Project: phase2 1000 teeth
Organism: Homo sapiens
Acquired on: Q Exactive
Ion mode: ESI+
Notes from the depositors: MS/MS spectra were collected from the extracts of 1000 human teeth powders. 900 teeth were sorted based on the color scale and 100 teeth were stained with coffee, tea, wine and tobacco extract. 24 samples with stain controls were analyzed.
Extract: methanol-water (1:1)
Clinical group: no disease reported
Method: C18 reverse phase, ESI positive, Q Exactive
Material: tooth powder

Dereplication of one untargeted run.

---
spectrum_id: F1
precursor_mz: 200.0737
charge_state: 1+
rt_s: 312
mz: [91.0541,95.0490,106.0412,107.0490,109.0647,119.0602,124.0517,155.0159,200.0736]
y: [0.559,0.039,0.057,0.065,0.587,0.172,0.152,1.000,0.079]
The ion is C9H14NO2S+. Likely class: Benzene and substituted derivatives.
Peak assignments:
m/z 200.0736 C9H14NO2S+ precursor
m/z 155.0159 C7H7O2S+ (loss of C2H7N)
m/z 124.0517 C7H8O2+•
m/z 109.0647 C7H9O+ (loss of C2H5NOS)
m/z 107.0490 C7H7O+ (loss of C2H7NOS)
m/z 91.0541 C7H7+

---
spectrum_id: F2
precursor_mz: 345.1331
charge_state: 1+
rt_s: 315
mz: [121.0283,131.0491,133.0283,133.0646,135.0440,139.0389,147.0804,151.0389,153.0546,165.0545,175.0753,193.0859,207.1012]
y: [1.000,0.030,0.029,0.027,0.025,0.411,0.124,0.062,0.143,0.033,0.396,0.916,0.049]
C19H21O6+; most likely C19H20O6 as [M+H]+. No structure assigned.
Peak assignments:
m/z 207.1012 C12H15O3+
m/z 193.0859 C11H13O3+
m/z 175.0753 C11H11O2+
m/z 153.0546 C8H9O3+
m/z 151.0389 C8H7O3+
m/z 147.0804 C10H11O+
m/z 139.0389 C7H7O3+
m/z 121.0283 C7H5O2+

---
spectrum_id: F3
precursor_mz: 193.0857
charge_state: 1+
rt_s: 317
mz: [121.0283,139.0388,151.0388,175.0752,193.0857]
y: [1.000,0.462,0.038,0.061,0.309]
The ion is C11H13O3+.
Peak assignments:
m/z 193.0857 C11H13O3+ precursor
m/z 175.0752 C11H11O2+ (loss of H2O)
m/z 139.0388 C7H7O3+ (loss of C4H6)
m/z 121.0283 C7H5O2+ (loss of C4H8O)

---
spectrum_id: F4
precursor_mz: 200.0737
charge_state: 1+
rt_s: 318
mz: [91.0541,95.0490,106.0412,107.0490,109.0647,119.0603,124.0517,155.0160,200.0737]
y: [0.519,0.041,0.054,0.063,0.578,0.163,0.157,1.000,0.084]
The ion is C9H14NO2S+. Likely class: Benzene and substituted derivatives.
Peak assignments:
m/z 200.0737 C9H14NO2S+ precursor
m/z 155.0160 C7H7O2S+ (loss of C2H7N)
m/z 124.0517 C7H8O2+•
m/z 109.0647 C7H9O+ (loss of C2H5NOS)
m/z 107.0490 C7H7O+ (loss of C2H7NOS)
m/z 95.0490 C6H7O+
m/z 91.0541 C7H7+

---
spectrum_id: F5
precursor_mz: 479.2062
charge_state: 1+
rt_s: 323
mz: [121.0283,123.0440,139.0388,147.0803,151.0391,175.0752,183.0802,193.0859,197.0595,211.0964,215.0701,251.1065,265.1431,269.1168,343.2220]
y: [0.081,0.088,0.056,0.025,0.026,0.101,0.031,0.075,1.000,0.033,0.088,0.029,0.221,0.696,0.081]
The ion is best explained as C28H31O7+.
Peak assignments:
m/z 269.1168 C17H17O3+
m/z 265.1431 C15H21O4+
m/z 215.0701 C13H11O3+
m/z 197.0595 C13H9O2+
m/z 193.0859 C11H13O3+
m/z 175.0752 C11H11O2+
m/z 139.0388 C7H7O3+
m/z 123.0440 C7H7O2+
m/z 121.0283 C7H5O2+

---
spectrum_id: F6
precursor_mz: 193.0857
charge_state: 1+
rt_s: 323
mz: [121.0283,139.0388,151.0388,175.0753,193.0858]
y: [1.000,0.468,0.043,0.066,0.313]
The ion is C11H13O3+.
Peak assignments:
m/z 193.0858 C11H13O3+ precursor
m/z 175.0753 C11H11O2+ (loss of H2O)
m/z 151.0388 C8H7O3+ (loss of C3H6)
m/z 139.0388 C7H7O3+ (loss of C4H6)
m/z 121.0283 C7H5O2+ (loss of C4H8O)

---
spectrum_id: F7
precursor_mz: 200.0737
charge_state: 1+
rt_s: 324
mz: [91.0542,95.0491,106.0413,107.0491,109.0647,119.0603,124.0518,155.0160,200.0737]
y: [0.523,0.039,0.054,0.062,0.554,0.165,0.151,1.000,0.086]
The ion is C9H14NO2S+. Likely class: Benzene and substituted derivatives.
Peak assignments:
m/z 200.0737 C9H14NO2S+ precursor
m/z 155.0160 C7H7O2S+ (loss of C2H7N)
m/z 124.0518 C7H8O2+•
m/z 109.0647 C7H9O+ (loss of C2H5NOS)
m/z 107.0491 C7H7O+ (loss of C2H7NOS)
m/z 91.0542 C7H7+

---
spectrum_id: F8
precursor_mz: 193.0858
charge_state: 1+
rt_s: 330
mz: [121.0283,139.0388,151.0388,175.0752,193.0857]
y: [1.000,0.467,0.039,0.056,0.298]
The ion is C11H13O3+.
Peak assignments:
m/z 193.0857 C11H13O3+ precursor
m/z 175.0752 C11H11O2+ (loss of H2O)
m/z 139.0388 C7H7O3+ (loss of C4H6)
m/z 121.0283 C7H5O2+ (loss of C4H8O)

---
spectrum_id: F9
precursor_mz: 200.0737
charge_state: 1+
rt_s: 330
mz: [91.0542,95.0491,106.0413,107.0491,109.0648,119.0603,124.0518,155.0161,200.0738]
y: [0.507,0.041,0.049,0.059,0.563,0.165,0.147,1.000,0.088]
The ion is C9H14NO2S+. Likely class: Benzene and substituted derivatives.
Peak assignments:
m/z 200.0738 C9H14NO2S+ precursor
m/z 155.0161 C7H7O2S+ (loss of C2H7N)
m/z 124.0518 C7H8O2+•
m/z 109.0648 C7H9O+ (loss of C2H5NOS)
m/z 107.0491 C7H7O+ (loss of C2H7NOS)
m/z 95.0491 C6H7O+
m/z 91.0542 C7H7+

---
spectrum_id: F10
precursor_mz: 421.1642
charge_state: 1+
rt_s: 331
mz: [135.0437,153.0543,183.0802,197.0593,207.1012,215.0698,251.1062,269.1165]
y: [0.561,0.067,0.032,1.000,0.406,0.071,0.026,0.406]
The ion is C25H25O6+. Likely class: Benzene and substituted derivatives.
Peak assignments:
m/z 269.1165 C17H17O3+
m/z 215.0698 C13H11O3+
m/z 207.1012 C12H15O3+
m/z 197.0593 C13H9O2+
m/z 153.0543 C8H9O3+
m/z 135.0437 C8H7O2+

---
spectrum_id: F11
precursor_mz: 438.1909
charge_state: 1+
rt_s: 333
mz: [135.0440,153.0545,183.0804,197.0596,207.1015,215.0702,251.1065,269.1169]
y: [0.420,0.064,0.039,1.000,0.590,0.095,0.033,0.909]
C25H28NO6+; most likely C25H24O6 as [M+NH4]+. No structure assigned.
Peak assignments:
m/z 269.1169 C17H17O3+
m/z 215.0702 C13H11O3+
m/z 207.1015 C12H15O3+
m/z 197.0596 C13H9O2+
m/z 153.0545 C8H9O3+
m/z 135.0440 C8H7O2+

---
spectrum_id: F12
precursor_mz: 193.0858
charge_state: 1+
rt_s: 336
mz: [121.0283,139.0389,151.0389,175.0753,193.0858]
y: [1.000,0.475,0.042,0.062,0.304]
The ion is C11H13O3+.
Peak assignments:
m/z 193.0858 C11H13O3+ precursor
m/z 175.0753 C11H11O2+ (loss of H2O)
m/z 151.0389 C8H7O3+ (loss of C3H6)
m/z 139.0389 C7H7O3+ (loss of C4H6)
m/z 121.0283 C7H5O2+ (loss of C4H8O)

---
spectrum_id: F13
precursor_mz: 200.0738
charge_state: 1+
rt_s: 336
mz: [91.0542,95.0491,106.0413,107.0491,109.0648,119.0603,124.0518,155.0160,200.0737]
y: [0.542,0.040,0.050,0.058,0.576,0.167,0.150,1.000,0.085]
The ion is C9H14NO2S+. Likely class: Benzene and substituted derivatives.
Peak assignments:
m/z 200.0737 C9H14NO2S+ precursor
m/z 155.0160 C7H7O2S+ (loss of C2H7N)
m/z 124.0518 C7H8O2+•
m/z 109.0648 C7H9O+ (loss of C2H5NOS)
m/z 107.0491 C7H7O+ (loss of C2H7NOS)
m/z 95.0491 C6H7O+
m/z 91.0542 C7H7+

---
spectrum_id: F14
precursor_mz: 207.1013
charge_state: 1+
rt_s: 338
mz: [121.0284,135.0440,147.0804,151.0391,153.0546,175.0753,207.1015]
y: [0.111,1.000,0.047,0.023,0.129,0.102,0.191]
The ion is C12H15O3+.
Peak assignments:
m/z 207.1015 C12H15O3+ precursor
m/z 175.0753 C11H11O2+ (loss of CH4O)
m/z 153.0546 C8H9O3+ (loss of C4H6)
m/z 147.0804 C10H11O+ (loss of C2H4O2)
m/z 135.0440 C8H7O2+ (loss of C4H8O)
m/z 121.0284 C7H5O2+ (loss of C5H10O)

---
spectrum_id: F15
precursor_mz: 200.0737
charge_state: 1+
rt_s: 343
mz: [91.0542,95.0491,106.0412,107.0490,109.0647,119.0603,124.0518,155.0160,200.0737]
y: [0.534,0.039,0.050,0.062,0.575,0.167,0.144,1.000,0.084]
The ion is C9H14NO2S+. Likely class: Benzene and substituted derivatives.
Peak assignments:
m/z 200.0737 C9H14NO2S+ precursor
m/z 155.0160 C7H7O2S+ (loss of C2H7N)
m/z 124.0518 C7H8O2+•
m/z 109.0647 C7H9O+ (loss of C2H5NOS)
m/z 107.0490 C7H7O+ (loss of C2H7NOS)
m/z 91.0542 C7H7+

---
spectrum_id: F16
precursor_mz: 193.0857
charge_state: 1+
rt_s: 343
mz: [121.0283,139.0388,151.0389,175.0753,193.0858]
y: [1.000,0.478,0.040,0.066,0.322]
The ion is C11H13O3+.
Peak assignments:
m/z 193.0858 C11H13O3+ precursor
m/z 175.0753 C11H11O2+ (loss of H2O)
m/z 151.0389 C8H7O3+ (loss of C3H6)
m/z 139.0388 C7H7O3+ (loss of C4H6)
m/z 121.0283 C7H5O2+ (loss of C4H8O)

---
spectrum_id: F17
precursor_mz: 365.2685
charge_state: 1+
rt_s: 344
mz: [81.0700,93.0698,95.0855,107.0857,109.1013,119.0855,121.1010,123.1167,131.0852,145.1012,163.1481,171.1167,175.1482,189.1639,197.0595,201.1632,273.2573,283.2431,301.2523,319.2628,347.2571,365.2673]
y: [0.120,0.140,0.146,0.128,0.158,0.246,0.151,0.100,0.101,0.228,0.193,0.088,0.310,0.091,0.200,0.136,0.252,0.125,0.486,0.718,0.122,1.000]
C22H37O4+; most likely C22H36O4 as [M+H]+. No structure assigned.
Peak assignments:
m/z 365.2673 C22H37O4+ precursor
m/z 347.2571 C22H35O3+ (loss of H2O)
m/z 319.2628 C21H35O2+ (loss of CH2O2)
m/z 301.2523 C21H33O+ (loss of CH2O2 + H2O)
m/z 273.2573 C20H33+ (loss of C2H4O4)
m/z 201.1632 C15H21+
m/z 189.1639 C14H21+
m/z 175.1482 C13H19+
m/z 171.1167 C13H15+
m/z 163.1481 C12H19+
m/z 145.1012 C11H13+
m/z 131.0852 C10H11+
m/z 123.1167 C9H15+
m/z 121.1010 C9H13+
m/z 119.0855 C9H11+
m/z 109.1013 C8H13+
m/z 107.0857 C8H11+
m/z 95.0855 C7H11+
m/z 93.0698 C7H9+
m/z 81.0700 C6H9+

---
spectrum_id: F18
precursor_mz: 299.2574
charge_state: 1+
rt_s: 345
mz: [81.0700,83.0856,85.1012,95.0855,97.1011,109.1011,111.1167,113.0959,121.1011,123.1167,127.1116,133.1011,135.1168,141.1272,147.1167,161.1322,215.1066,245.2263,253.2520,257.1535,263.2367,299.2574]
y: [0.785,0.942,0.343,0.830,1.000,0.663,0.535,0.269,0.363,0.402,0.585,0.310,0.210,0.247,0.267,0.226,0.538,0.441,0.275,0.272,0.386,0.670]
The ion is C18H35O3+.
Peak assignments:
m/z 299.2574 C18H35O3+ precursor
m/z 263.2367 C18H31O+ (loss of 2 H2O)
m/z 253.2520 C17H33O+ (loss of CH2O2)
m/z 245.2263 C18H29+ (loss of 3 H2O)
m/z 161.1322 C12H17+
m/z 147.1167 C11H15+
m/z 141.1272 C9H17O+
m/z 135.1168 C10H15+
m/z 133.1011 C10H13+
m/z 127.1116 C8H15O+
m/z 123.1167 C9H15+
m/z 121.1011 C9H13+
m/z 113.0959 C7H13O+
m/z 111.1167 C8H15+
m/z 109.1011 C8H13+
m/z 97.1011 C7H13+
m/z 95.0855 C7H11+
m/z 85.1012 C6H13+
m/z 83.0856 C6H11+
m/z 81.0700 C6H9+

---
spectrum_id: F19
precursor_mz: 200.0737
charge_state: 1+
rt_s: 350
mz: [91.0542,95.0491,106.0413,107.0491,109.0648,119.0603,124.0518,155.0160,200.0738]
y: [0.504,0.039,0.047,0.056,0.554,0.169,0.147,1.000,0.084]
The ion is C9H14NO2S+. Likely class: Benzene and substituted derivatives.
Peak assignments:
m/z 200.0738 C9H14NO2S+ precursor
m/z 155.0160 C7H7O2S+ (loss of C2H7N)
m/z 124.0518 C7H8O2+•
m/z 109.0648 C7H9O+ (loss of C2H5NOS)
m/z 107.0491 C7H7O+ (loss of C2H7NOS)
m/z 91.0542 C7H7+

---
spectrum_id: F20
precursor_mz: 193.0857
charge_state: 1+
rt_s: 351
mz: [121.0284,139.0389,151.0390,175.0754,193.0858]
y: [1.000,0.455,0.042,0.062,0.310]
The ion is C11H13O3+.
Peak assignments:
m/z 193.0858 C11H13O3+ precursor
m/z 175.0754 C11H11O2+ (loss of H2O)
m/z 151.0390 C8H7O3+ (loss of C3H6)
m/z 139.0389 C7H7O3+ (loss of C4H6)
m/z 121.0284 C7H5O2+ (loss of C4H8O)

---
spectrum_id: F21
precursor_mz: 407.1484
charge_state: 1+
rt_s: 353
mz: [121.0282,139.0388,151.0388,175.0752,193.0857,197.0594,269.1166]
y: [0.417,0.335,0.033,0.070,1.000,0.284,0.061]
Ion formula probably C24H23O6+.
Peak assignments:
m/z 269.1166 C17H17O3+
m/z 197.0594 C13H9O2+
m/z 193.0857 C11H13O3+
m/z 175.0752 C11H11O2+
m/z 139.0388 C7H7O3+
m/z 121.0282 C7H5O2+

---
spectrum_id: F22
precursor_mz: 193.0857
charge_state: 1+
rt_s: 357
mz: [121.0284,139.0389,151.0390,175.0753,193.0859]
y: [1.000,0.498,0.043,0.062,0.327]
The ion is C11H13O3+.
Peak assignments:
m/z 193.0859 C11H13O3+ precursor
m/z 175.0753 C11H11O2+ (loss of H2O)
m/z 151.0390 C8H7O3+ (loss of C3H6)
m/z 139.0389 C7H7O3+ (loss of C4H6)
m/z 121.0284 C7H5O2+ (loss of C4H8O)

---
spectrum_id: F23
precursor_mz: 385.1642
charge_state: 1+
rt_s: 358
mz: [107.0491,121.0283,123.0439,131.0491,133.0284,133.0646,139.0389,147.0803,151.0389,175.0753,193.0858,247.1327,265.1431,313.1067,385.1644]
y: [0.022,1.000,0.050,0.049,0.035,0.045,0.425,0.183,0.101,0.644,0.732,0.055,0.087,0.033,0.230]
The ion is C22H25O6+.
Peak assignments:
m/z 385.1644 C22H25O6+ precursor
m/z 265.1431 C15H21O4+
m/z 247.1327 C15H19O3+
m/z 193.0858 C11H13O3+
m/z 175.0753 C11H11O2+
m/z 151.0389 C8H7O3+
m/z 147.0803 C10H11O+
m/z 139.0389 C7H7O3+
m/z 133.0646 C9H9O+
m/z 131.0491 C9H7O+
m/z 123.0439 C7H7O2+
m/z 121.0283 C7H5O2+

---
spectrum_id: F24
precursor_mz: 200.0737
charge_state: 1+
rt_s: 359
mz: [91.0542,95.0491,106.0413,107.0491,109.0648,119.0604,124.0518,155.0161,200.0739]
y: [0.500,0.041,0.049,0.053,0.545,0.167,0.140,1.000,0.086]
The ion is C9H14NO2S+. Likely class: Benzene and substituted derivatives.
Peak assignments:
m/z 200.0739 C9H14NO2S+ precursor
m/z 155.0161 C7H7O2S+ (loss of C2H7N)
m/z 124.0518 C7H8O2+•
m/z 109.0648 C7H9O+ (loss of C2H5NOS)
m/z 107.0491 C7H7O+ (loss of C2H7NOS)
m/z 95.0491 C6H7O+
m/z 91.0542 C7H7+

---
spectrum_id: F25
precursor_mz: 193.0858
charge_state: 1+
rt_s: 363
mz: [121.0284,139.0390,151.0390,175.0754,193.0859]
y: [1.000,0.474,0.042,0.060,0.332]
The ion is C11H13O3+.
Peak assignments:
m/z 193.0859 C11H13O3+ precursor
m/z 175.0754 C11H11O2+ (loss of H2O)
m/z 151.0390 C8H7O3+ (loss of C3H6)
m/z 139.0390 C7H7O3+ (loss of C4H6)
m/z 121.0284 C7H5O2+ (loss of C4H8O)
